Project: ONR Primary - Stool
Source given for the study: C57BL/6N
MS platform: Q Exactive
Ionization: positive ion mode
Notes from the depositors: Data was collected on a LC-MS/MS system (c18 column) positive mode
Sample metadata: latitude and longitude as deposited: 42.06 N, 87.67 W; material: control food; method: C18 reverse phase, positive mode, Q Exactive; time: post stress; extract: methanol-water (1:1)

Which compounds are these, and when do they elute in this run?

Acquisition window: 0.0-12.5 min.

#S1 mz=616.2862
70.0654 22 C4H8N+
84.0809 20 C5H10N+
111.0441 16 C6H7O2+
147.0440 97 C9H7O2+
150.0914 80 C9H12NO+
163.0390 59 C9H7O3+
180.1019 90 C10H14NO2+
198.1124 33 C10H16NO3+
204.1019 100 C12H14NO2+
216.1230 43 C10H18NO4+
220.0969 91 C12H14NO3+
234.1334 16 C10H20NO5+
273.1597 20 C16H21N2O2+
275.1752 21 C16H23N2O2+
289.1546 20 C16H21N2O3+
370.2132 15 C21H28N3O3+
532.2447 28 C30H34N3O6+ (CH8O4 lost)
562.2546 27 C31H36N3O7+ (3 H2O lost)
Annotation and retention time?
Likely formula C31H41N3O10 ([M+H]+, ion C31H42N3O10+). RT = 2.8 min.
Possible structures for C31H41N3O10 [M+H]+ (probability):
O=C(C=Cc1ccc(O)cc1)NCCCN(CCCCNCC(=O)C(O)C(O)C(O)CO)C(=O)C=Cc1ccc(O)c(O)c1 (in silico) (0.12)
something else (0.88)

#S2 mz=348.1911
80.0496 7 C5H6N+
94.0651 7 C6H8N+
95.0603 42 C5H7N2+
162.1025 9 C9H12N3+
174.1026 42 C10H12N3+
174.1248 4
176.1429 4
186.1277 15 C13H16N+
192.1381 4 C12H18NO+
260.1643 7 C16H22NO2+ (C2H4N2O2 lost)
268.1804 53 C17H22N3+ (CH4O4 lost)
269.1857 4
286.1909 52 C17H24N3O+ (CH2O3 lost)
287.1990 4
302.1843 6
304.2013 100 C17H26N3O2+ (CO2 lost)
305.2045 10
348.1927 20 C18H26N3O4+ (precursor)
Identity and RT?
Best formula C18H25N3O4 as [M+H]+; not identified further. RT = 3.3 min

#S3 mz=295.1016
55.0183 12 C3H3O+
57.0340 26 C3H5O+
61.0288 12 C2H5O2+
69.0338 25 C4H5O+
71.0130 4
73.0286 47 C3H5O2+
81.0336 5 C5H5O+
85.0285 100 C4H5O2+
87.0442 6 C4H7O2+
91.0390 4 C3H7O3+
97.0284 46 C5H5O2+
99.0440 5 C5H7O2+
103.0389 7 C4H7O3+
109.0284 8 C6H5O2+
115.0389 35 C5H7O3+
127.0389 25 C6H7O3+
133.0495 40 C5H9O4+
145.0495 21 C6H9O4+
Identity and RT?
Ion formula C11H19O9+; adduct and structure open. RT = 3.5 min

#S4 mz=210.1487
81.0700 5 C6H9+
94.0651 10 C6H8N+
96.0808 6 C6H10N+
105.0698 5 C8H9+
107.0856 4 C8H11+
119.0854 5 C9H11+ (C3H9NO2 lost)
121.1012 5 C9H13+ (C3H7NO2 lost)
122.0964 8 C8H12N+ (C4H8O2 lost)
136.0757 5 C8H10NO+ (C4H10O lost)
137.0835 13 C8H11NO+•
140.0705 43 C7H10NO2+ (C5H10 lost)
147.1168 4 C11H15+ (CH5NO2 lost)
150.0913 15 C9H12NO+ (C3H8O lost)
164.1434 68 C11H18N+ (CH2O2 lost)
174.1273 5 C12H16N+ (2 H2O lost)
192.1381 100 C12H18NO+ (H2O lost)
193.1414 6
210.1487 59 C12H20NO2+ (precursor)
Identity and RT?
Likely formula C12H19NO2 ([M+H]+, ion C12H20NO2+). RT = 3.2 min

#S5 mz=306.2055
55.0546 6 C4H7+
69.0702 7 C5H9+
81.0700 12 C6H9+
93.0698 8 C7H9+
95.0491 10 C6H7O+
95.0854 10 C7H11+
105.0699 7 C8H9+
107.0856 6 C8H11+
109.0646 6 C7H9O+
109.1013 6 C8H13+
121.1009 6 C9H13+
123.1166 6 C9H15+
133.0317 8
133.1015 6 C10H13+
232.1362 13
260.2005 6 C17H26NO+ (CH2O2 lost)
288.1952 59 C18H26NO2+ (H2O lost)
306.2056 100 C18H28NO3+ (precursor)
Annotation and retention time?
Ion formula C18H28NO3+; adduct and structure open. RT = 3.5 min

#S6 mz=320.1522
61.0110 8 C2H5S+
70.0655 3
82.0652 5 C5H8N+
84.0809 5 C5H10N+
86.0237 19 C3H4NO2+
86.0966 7 C5H12N+
104.0341 5 C3H6NO3+
132.0291 100 C4H6NO4+
133.0319 12
158.0448 8 C6H8NO4+
160.0427 11 C6H10NO2S+
176.0737 3
180.1377 4
188.0708 3
189.0743 4
206.0481 32 C7H12NO4S+
226.1442 6 C12H20NO3+ (C2H6O2S lost)
274.1469 11 C13H24NO3S+ (CH2O2 lost)
Annotation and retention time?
Likely formula C14H25NO5S ([M+H]+, ion C14H26NO5S+). RT = 2.8 min.
Possible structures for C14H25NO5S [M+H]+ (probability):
CCCCCC(=O)CC(NC(CCSC)C(=O)O)C(=O)O (in silico) (0.17)
something else (0.83)

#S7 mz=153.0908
55.0183 6 C3H3O+ (C6H10O lost)
55.0547 10 C4H7+ (C5H6O2 lost)
67.0545 8 C5H7+ (C4H6O2 lost)
69.0702 5 C5H9+ (C4H4O2 lost)
79.0543 48 C6H7+ (C3H6O2 lost)
81.0700 17 C6H9+ (C3H4O2 lost)
83.0855 8 C6H11+ (C3H2O2 lost)
91.0542 11 C7H7+ (C2H6O2 lost)
93.0698 44 C7H9+ (C2H4O2 lost)
97.1011 5 C7H13+ (C2O2 lost)
107.0854 58 C8H11+ (CH2O2 lost)
109.0647 17 C7H9O+ (C2H4O lost)
111.0441 5 C6H7O2+ (C3H6 lost)
111.0804 100 C7H11O+ (C2H2O lost)
117.0698 15 C9H9+ (2 H2O lost)
125.0960 20 C8H13O+ (CO lost)
135.0803 43 C9H11O+ (H2O lost)
153.0909 50 C9H13O2+ (precursor)
Which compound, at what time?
Ion formula C9H13O2+; adduct and structure open. RT = 3.3 min

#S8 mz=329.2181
60.0560 9
70.0654 20 C4H8N+
95.0855 14
109.1012 7
112.0869 11 C5H10N3+
115.0866 5 C5H11N2O+
116.0705 12 C5H10NO2+
119.0856 7
130.0974 4 C5H12N3O+
137.0961 9 C9H13O+
155.1066 47 C9H15O2+
158.0924 25 C6H12N3O2+
175.1189 41 C6H15N4O2+
251.1756 5 C14H23N2O2+ (CH6N2O2 lost)
294.1806 5
311.2061 4
312.1900 4
329.2181 100 C15H29N4O4+ (precursor)
Identity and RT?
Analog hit: a known compound | CCCC=CC(=O)NC(CCCNC(=N)N)C(=O)O | [M+H]+ | delta +58.0419 | +C3H6O. That gives C15H28N4O4 ([M+H]+). The scaffold is a hypothesis. RT = 3.0 min

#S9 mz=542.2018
84.0808 23 C5H10N+
144.1019 5 C7H14NO2+
255.0649 100 C15H11O4+
256.0683 6
288.1434 5 C13H22NO6+
542.2017 11 C28H32NO10+ (precursor)
Identity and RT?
Ion formula C28H32NO10+; adduct and structure open. RT = 2.9 min

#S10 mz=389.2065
70.0654 26 C4H8N+
84.0444 7 C4H6NO+
84.0809 22 C5H10N+
86.0965 54 C5H12N+
95.0853 8 C7H11+
120.0807 41 C8H10N+
132.0810 34 C9H10N+
132.1017 29 C6H14NO2+
137.0595 7 C8H9O2+
144.0808 6 C10H10N+
144.1381 7 C8H18NO+
146.0601 55 C9H8NO+
188.0704 100 C11H10NO2+
227.1070 8 C15H15O2+
231.1122 15 C13H15N2O2+
343.2018 28 C20H27N2O3+ (CH2O2 lost)
371.1923 7
389.2018 36
What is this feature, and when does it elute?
Likely formula C21H28N2O5 ([M+H]+, ion C21H29N2O5+). RT = 3.5 min.
Possible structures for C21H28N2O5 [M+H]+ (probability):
O=C(O)CCCCCCCCC(=O)NC(Cc1c[nH]c2ccccc12)C(=O)O (in silico) (0.14)
COC(=O)CCCCCCCC(=O)NC(Cc1c[nH]c2ccccc12)C(=O)O (in silico) (0.04)
something else (0.82)

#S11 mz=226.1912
70.0654 62 C4H8N+
112.0869 3 C5H10N3+
152.1433 4 C10H18N+ (C2H6N2O lost)
194.1650 72 C11H20N3+ (CH4O lost)
195.1686 3
226.1914 100 C12H24N3O+ (precursor)
Identity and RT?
Likely formula C12H23N3O ([M+H]+, ion C12H24N3O+). RT = 3.4 min

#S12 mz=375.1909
70.0655 100 C4H8N+
84.0808 14 C5H10N+
86.0966 22 C5H12N+
120.0808 38 C8H10N+
130.0652 13 C9H8N+
135.1168 20 C10H15+
158.0603 39 C10H8NO+
213.0659 37 C12H9N2O2+
217.1340 42 C13H17N2O+
245.1292 16 C14H17N2O2+
264.1592 24 C15H22NO3+
265.1622 14
292.1542 53 C16H22NO4+ (C4H5NO lost)
293.1580 31
310.1642 98 C16H24NO5+ (C4H3N lost)
311.1689 52
329.1864 45 C19H25N2O3+ (CH2O2 lost)
375.1911 90 C20H27N2O5+ (precursor)
Which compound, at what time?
Best ion formula, uncertain: C20H27N2O5+. RT = 3.1 min

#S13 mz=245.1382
55.0547 21 C4H7+
57.0340 17 C3H5O+
67.0546 13 C5H7+
69.0338 8 C4H5O+
79.0543 9 C6H7+
81.0700 8 C6H9+
83.0856 25 C6H11+
84.0809 10
97.1012 89 C7H13+
102.0914 8
107.0855 22 C8H11+
125.0961 100 C8H13O+
130.0863 17
135.0804 9 C9H11O+
171.1018 14 C9H15O3+ (C3H6O2 lost)
189.1121 69 C9H17O4+ (C3H4O lost)
199.0753 9
245.1382 45 C12H21O5+ (precursor)
What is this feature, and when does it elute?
Ion formula C12H21O5+; adduct and structure open. RT = 3.0 min

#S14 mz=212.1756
70.0654 53 C4H8N+
72.0810 7 C4H10N+
81.0337 2
81.0700 1
84.0809 1
86.0965 8 C5H12N+
91.0541 1
112.0872 3 C5H10N3+
116.0706 2
125.0960 1
133.1014 1
138.1277 2
142.0866 4
166.1228 2
180.1495 39 C10H18N3+ (CH4O lost)
181.1528 1
194.1654 8 C11H20N3+ (H2O lost)
212.1758 100 C11H22N3O+ (precursor)
What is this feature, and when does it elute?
Best ion formula, uncertain: C11H22N3O+. RT = 2.9 min

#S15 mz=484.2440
70.0654 3
72.0810 26
145.0283 29
163.0389 30 C9H7O3+
177.0546 100 C10H9O3+
178.0580 4
219.1129 6
220.0969 79 C12H14NO3+
221.1003 4
234.1124 11
237.1232 7
248.1279 6 C14H18NO3+
290.1856 6
291.1697 13 C16H23N2O3+
305.1853 5
308.1963 44 C16H26N3O3+
322.2122 22 C17H28N3O3+
484.2440 33 C26H34N3O6+ (precursor)
Annotation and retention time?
Formula C26H33N3O6, ion [M+H]+. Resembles Caffeoyl,feruloyl-spermidine (COc1cc(C=CC(=O)NCCCCNCCCNC(=O)C=Cc2ccc(O)c(O)c2)ccc1O) but not peak for peak; possibly an isomer. RT = 2.9 min

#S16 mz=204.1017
147.0440 100 C9H7O2+ (C3H7N lost)
148.0474 4
172.0394 3
204.1021 100 C12H14NO2+ (precursor)
What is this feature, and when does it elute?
Ion formula C12H14NO2+; adduct and structure open. RT = 3.0 min

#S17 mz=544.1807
70.0654 100 C4H8N+
84.0808 3
109.0284 5 C6H5O2+
110.0602 3
112.0756 3
127.0390 4 C6H7O3+
128.0706 13 C6H10NO2+
130.0862 17 C6H12NO2+
187.0602 2
256.1176 6 C12H18NO5+
271.0598 74 C15H11O5+
272.0633 5
274.1283 15 C12H20NO6+
544.1806 17 C27H30NO11+ (precursor)
Identity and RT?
Ion formula C27H30NO11+; adduct and structure open. RT = 3.1 min

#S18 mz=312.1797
70.0654 86 C4H8N+
84.0808 22 C5H10N+
86.0601 19 C4H8NO+
86.0965 26 C5H12N+
110.0600 16 C6H8NO+
133.0316 17
151.0391 36 C8H7O3+
163.1116 15 C11H15O+
178.0860 81 C10H12NO2+
191.1059 14 C12H15O2+
208.1332 35 C12H18NO2+
254.2110 48
258.1485 60 C16H20NO2+ (3 H2O lost)
266.1742 26 C15H24NO3+ (CH2O2 lost)
276.1591 53 C16H22NO3+ (2 H2O lost)
280.2014 33
294.1705 22 C16H24NO4+ (H2O lost)
312.1798 100 C16H26NO5+ (precursor)
What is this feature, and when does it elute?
Best ion formula, uncertain: C16H26NO5+. RT = 3.3 min

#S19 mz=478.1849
76.0217 29 C2H6NS+
84.0444 17 C4H6NO+
116.0706 22 C5H10NO2+
120.0807 22 C8H10N+
130.0498 14 C5H8NO3+
153.0910 15 C9H13O2+
162.0218 26 C5H8NO3S+
179.0482 25
187.1440 28 C9H19N2O2+
203.0733 16 C9H15O3S+
228.0475 66 C13H10NOS+
228.1053 22 C11H18NO2S+
229.0317 39 C13H9O2S+
230.0632 25 C13H12NOS+
246.0583 19 C13H12NO2S+
313.1210 17 C14H21N2O4S+
331.0741 100 C16H15N2O4S+
331.1317 58 C14H23N2O5S+
Identity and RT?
Likely formula C19H31N3O9S ([M+H]+, ion C19H32N3O9S+). RT = 3.1 min.
Possible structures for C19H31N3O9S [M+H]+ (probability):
CCCCCC(=O)CC(SCC(NC(=O)CCC(N)C(=O)O)C(=O)NCC(=O)O)C(=O)O (in silico) (0.06)
CCCCCC(=O)C(CC(=O)O)SCC(NC(=O)CCC(N)C(=O)O)C(=O)NCC(=O)O (in silico) (0.04)
something else (0.90)

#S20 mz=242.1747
70.0654 18 C4H8N+
71.0493 2 C4H7O+
95.0856 2 C7H11+
109.1012 1
142.0862 1
182.1539 39 C11H20NO+ (C2H4O2 lost)
183.1574 2
224.1642 2 C13H22NO2+ (H2O lost)
242.1749 100 C13H24NO3+ (precursor)
What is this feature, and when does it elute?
Ion formula C13H24NO3+; adduct and structure open. RT = 3.4 min

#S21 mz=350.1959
81.0709 2
105.0697 2
119.0731 3
120.0807 11 C8H10N+
130.0654 3
156.0808 4
268.1692 7 C18H22NO+ (CH6O4 lost)
286.1796 50 C18H24NO2+ (CH2O2 + H2O lost)
287.1830 4
304.1901 100 C18H26NO3+ (CH2O2 lost)
305.1935 9
350.1954 26 C19H28NO5+ (precursor)
Which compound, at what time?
Likely formula C19H27NO5 ([M+H]+, ion C19H28NO5+). RT = 3.3 min

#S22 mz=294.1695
72.0824 6
84.0823 4
119.0507 6
120.0812 4
123.0440 12 C7H7O2+
130.1226 8 C7H16NO+
135.0679 15 C8H9NO+•
136.0759 10 C8H10NO+
146.0600 5
147.0441 11 C9H7O2+
165.0547 16 C9H9O3+
205.1058 7
206.1189 5
230.1538 11 C15H20NO+ (CH2O2 + H2O lost)
235.0966 8
248.1644 100 C15H22NO2+ (CH2O2 lost)
249.1686 6
294.1685 23 C16H24NO4+ (precursor)
What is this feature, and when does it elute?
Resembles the [M+H]+ spectrum of a known compound (CC(CO)NC(Cc1ccc(O)cc1)C(=O)O, m/z 240.1230); the precursor differs by +C4H6. Ion C16H24NO4+, neutral C16H23NO4. The scaffold is a hypothesis. RT = 2.9 min

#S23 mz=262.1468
56.0500 3
61.0111 10 C2H5S+
87.0264 4
133.0318 38 C5H9O2S+
136.0620 3
147.0440 2
150.0584 3
168.1383 100 C10H18NO+ (C2H6O2S lost)
169.1418 5
216.1417 68 C11H22NOS+ (CH2O2 lost)
217.1447 3
262.1460 19 C12H24NO3S+ (precursor)
What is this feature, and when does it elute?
Likely formula C12H23NO3S ([M+H]+, ion C12H24NO3S+). Likely class: Carboxylic acids and derivatives. RT = 3.1 min.
Possible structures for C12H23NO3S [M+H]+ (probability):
CCCCCC(=O)CNC(CCSC)C(=O)O (in silico) (0.21)
something else (0.79)

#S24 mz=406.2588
70.0654 3 C4H8N+
84.0809 13 C5H10N+
86.0964 3 C5H12N+
120.0805 2 C8H10N+
130.0862 4 C6H12NO2+
192.1018 4 C11H14NO2+
206.1179 5 C12H16NO2+
220.1340 6 C13H18NO2+
234.1487 10 C14H20NO2+
260.2005 1 C17H26NO+
276.1953 9 C17H26NO2+
277.1986 3
278.2112 8 C17H28NO2+
348.2160 2 C20H30NO4+ (C3H6O lost)
360.2526 3 C22H34NO3+ (CH2O2 lost)
362.2686 4 C22H36NO3+ (CO2 lost)
388.2483 17 C23H34NO4+ (H2O lost)
406.2593 100 C23H36NO5+ (precursor)
Annotation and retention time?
Ion formula C23H36NO5+; adduct and structure open. RT = 3.4 min

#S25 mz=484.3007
70.0655 4 C4H8N+
72.0809 3 C4H10N+
83.0605 4 C4H7N2+
84.0809 5 C5H10N+
86.0966 5 C5H12N+
95.0604 8 C5H7N2+
97.1013 3 C7H13+
110.0713 50 C5H8N3+
112.0868 6 C5H10N3+
147.0439 3 C9H7O2+
156.0768 27 C6H10N3O2+
158.1176 5 C8H16NO2+
177.0547 6 C10H9O3+
420.2859 3 C23H38N3O4+ (CH2O2 + H2O lost)
438.2964 21 C23H40N3O5+ (CH2O2 lost)
439.2937 3
466.2919 3 C24H40N3O6+ (H2O lost)
484.3017 100 C24H42N3O7+ (precursor)
Which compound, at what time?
Likely formula C24H41N3O7 ([M+H]+, ion C24H42N3O7+). RT = 3.5 min
